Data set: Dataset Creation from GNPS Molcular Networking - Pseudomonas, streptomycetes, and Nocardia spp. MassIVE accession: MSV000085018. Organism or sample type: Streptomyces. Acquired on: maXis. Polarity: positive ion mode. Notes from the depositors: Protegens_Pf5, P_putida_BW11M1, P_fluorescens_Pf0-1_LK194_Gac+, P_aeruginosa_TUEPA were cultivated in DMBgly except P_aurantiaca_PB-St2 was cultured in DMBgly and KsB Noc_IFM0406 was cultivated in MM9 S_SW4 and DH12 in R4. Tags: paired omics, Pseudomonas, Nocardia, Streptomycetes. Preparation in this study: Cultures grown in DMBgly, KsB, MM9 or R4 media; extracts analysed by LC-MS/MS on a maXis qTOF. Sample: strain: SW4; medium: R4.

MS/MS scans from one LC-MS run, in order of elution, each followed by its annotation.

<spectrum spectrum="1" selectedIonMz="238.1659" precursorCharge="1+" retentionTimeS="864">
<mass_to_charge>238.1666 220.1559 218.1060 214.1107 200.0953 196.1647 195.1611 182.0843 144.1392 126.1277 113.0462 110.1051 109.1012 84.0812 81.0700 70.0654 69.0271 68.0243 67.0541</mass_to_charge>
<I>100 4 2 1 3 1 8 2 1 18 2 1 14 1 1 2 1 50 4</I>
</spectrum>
Fragment formulas: 126.1277 C8H16N+, 109.1012 C8H13+. Tentative composition C11H20N5O+. Confidence 0.81.

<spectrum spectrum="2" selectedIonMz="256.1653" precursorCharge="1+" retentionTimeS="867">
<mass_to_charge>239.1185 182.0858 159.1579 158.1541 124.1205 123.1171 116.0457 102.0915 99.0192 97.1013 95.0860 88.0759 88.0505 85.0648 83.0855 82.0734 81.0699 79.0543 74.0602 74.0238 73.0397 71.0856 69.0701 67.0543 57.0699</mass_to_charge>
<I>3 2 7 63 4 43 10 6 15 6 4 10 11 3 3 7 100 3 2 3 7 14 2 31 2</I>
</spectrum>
Fragment formulas: 158.1541 C9H20NO+, 81.0699 C6H9+. C12H22N3O3+; most likely C12H21N3O3 as [M+H]+. No structure assigned. Confidence 0.95.
Possible structures for C12H21N3O3 [M+H]+ (probability): CCCCCCCCC(=O)NC1NC(=O)NC1=O (in silico): 0.11; none of these: 0.89

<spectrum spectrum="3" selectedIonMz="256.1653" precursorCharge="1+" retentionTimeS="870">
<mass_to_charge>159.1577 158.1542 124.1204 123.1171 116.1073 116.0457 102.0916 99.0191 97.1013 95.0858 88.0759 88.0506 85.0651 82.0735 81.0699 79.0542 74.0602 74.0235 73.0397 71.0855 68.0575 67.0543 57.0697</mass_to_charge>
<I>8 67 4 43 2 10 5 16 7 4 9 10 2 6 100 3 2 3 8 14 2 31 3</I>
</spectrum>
Peaks explained: 158.1542 C9H20NO+, 123.1171 C9H15+, 81.0699 C6H9+, 67.0543 C5H7+. C12H22N3O3+; most likely C12H21N3O3 as [M+H]+. No structure assigned. Confidence 0.95.
Possible structures for C12H21N3O3 [M+H]+ (probability): CCCCCCCCC(=O)NC1NC(=O)NC1=O (in silico): 0.11; none of these: 0.89

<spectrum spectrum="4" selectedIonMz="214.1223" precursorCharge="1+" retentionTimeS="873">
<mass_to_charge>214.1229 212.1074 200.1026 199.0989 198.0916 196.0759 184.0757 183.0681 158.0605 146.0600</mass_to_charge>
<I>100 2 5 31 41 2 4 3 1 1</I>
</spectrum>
Fragments: 198.0916 C13H12NO+, 184.0757 C12H10NO+. The ion is C14H16NO+. Confidence 1.00.

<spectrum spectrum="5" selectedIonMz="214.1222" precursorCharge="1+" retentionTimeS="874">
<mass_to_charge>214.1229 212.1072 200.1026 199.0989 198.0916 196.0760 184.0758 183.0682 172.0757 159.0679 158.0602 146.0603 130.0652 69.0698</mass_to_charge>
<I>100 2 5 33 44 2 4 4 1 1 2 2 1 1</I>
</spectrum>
The ion is C14H16NO+. Confidence 1.00.
